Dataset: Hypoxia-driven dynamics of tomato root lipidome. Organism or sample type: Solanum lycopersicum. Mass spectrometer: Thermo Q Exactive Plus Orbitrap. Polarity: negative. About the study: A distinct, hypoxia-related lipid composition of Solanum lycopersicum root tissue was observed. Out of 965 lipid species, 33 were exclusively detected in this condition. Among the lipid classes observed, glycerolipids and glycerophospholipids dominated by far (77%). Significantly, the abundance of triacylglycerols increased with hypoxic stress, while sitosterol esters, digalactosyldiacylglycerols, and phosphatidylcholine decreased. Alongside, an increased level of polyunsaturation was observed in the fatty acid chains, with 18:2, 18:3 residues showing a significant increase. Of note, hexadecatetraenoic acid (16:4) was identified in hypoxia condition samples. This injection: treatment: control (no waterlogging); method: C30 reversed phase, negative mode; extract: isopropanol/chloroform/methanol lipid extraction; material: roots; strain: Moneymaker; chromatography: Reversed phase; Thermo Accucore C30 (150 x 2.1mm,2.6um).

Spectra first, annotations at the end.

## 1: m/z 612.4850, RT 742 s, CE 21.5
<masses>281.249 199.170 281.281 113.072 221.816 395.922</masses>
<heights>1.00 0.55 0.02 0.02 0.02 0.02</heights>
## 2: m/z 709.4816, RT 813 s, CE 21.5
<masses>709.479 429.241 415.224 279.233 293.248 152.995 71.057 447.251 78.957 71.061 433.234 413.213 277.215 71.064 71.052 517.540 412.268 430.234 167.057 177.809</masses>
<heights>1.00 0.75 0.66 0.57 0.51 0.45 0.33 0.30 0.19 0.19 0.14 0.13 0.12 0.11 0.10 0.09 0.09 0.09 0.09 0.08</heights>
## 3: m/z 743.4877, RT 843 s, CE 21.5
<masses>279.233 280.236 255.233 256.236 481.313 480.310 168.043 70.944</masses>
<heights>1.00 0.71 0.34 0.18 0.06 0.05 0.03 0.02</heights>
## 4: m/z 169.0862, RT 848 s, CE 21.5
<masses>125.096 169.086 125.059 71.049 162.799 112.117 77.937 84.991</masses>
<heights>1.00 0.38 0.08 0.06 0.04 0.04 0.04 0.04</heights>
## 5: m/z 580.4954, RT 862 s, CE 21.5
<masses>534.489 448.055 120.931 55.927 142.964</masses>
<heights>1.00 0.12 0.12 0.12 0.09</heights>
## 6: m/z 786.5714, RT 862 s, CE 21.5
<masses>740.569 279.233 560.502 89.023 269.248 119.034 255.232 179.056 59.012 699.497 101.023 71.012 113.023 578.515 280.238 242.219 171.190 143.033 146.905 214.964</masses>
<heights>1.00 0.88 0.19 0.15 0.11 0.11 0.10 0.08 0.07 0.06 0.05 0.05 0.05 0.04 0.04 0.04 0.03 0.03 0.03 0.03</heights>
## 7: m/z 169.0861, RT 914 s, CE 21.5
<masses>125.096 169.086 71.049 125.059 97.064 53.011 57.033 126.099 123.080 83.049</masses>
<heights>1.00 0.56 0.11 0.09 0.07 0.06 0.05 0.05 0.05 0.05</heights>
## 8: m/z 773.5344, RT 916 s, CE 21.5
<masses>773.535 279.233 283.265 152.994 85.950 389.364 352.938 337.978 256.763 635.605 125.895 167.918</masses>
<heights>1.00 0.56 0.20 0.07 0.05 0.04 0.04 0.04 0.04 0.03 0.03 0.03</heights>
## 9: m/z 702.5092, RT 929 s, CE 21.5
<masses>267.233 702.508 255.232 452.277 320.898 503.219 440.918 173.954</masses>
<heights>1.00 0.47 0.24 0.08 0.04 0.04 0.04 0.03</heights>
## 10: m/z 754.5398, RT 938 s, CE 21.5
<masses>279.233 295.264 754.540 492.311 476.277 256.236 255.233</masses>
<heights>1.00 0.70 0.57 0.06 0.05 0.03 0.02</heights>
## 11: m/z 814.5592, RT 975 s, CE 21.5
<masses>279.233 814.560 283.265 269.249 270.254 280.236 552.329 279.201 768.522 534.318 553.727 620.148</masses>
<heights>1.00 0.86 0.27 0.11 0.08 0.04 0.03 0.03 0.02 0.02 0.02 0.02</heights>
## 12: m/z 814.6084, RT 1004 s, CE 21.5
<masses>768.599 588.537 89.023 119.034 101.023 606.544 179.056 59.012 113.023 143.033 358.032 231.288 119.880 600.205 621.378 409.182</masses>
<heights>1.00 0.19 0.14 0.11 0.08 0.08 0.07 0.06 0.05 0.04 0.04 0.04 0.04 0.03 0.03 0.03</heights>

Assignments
1 (612.4850): Ion formula probably C35H66NO7-.
Assigned peaks: 199.170 C12H23O2- | 281.249 C18H33O2-
2 (709.4816): Fragments are those of a phosphatidic acid. Mass fits PA 18:2_19:2, C40H71O8P, as [M-H]-.
Assigned peaks: 279.233 C18H31O2- | 293.248 C19H33O2- | 415.224 C21H36O6P- | 429.241 C22H38O6P- | 447.251 C22H40O7P- | 709.479 C40H70O8P- precursor
3 (743.4877): Composition C40H72O10P-; not identified further. Class: Glycerophospholipids. Confidence 0.97.
Assigned peaks: 255.233 C16H31O2- | 279.233 C18H31O2-
4 (169.0862): Not annotated.
5 (580.4954): Composition C35H66NO5-; not identified further.
Assigned peaks: 534.489 C34H64NO3- loss of CH2O2
6 (786.5714): Ion C43H80NO11-, likely [M+HCOO]- of C42H79NO9; structure open. Class: Sphingolipids.
Assigned peaks: 179.056 C6H11O6- | 255.232 C16H31O2- | 269.248 C17H33O2- | 279.233 C18H31O2- | 578.515 C36H68NO4- | 740.569 C42H78NO9- loss of CH2O2
7 (169.0861): No annotation.
8 (773.5344): Ion C42H78O10P-, likely [M-H]- of C42H79O10P; structure open. Class: Glycerophospholipids. Confidence 0.98.
Assigned peaks: 279.233 C18H31O2- | 283.265 C18H35O2- | 389.364 C23H49O4- | 773.535 C42H78O10P- precursor
9 (702.5092): Ion C38H73NO8P-, likely [M-H]- of C38H74NO8P; structure open. Class: Glycerophospholipids.
Assigned peaks: 255.232 C16H31O2- | 267.233 C17H31O2- | 702.508 C38H73NO8P- precursor
10 (754.5398): Ion C42H77NO8P-, likely [M-H]- of C42H78NO8P; structure open. Class: Glycerophospholipids.
Assigned peaks: 279.233 C18H31O2- | 295.264 C19H35O2- | 476.277 C23H43NO7P- | 492.311 C24H47NO7P- | 754.540 C42H77NO8P- precursor
11 (814.5592): Composition C42H82NNaO10P-; not identified further. This ion alone may not settle the call. Confidence 0.92.
Assigned peaks: 269.249 C17H33O2- | 279.233 C18H31O2- | 283.265 C18H35O2- | 814.560 C42H82NNaO10P- precursor
12 (814.6084): Ion C45H84NO11-, likely [M+HCOO]- of C44H83NO9; structure open. Class: Sphingolipids. Confidence 0.96.
Assigned peaks: 179.056 C6H11O6- | 588.537 C38H70NO3- | 768.599 C44H82NO9- loss of CH2O2
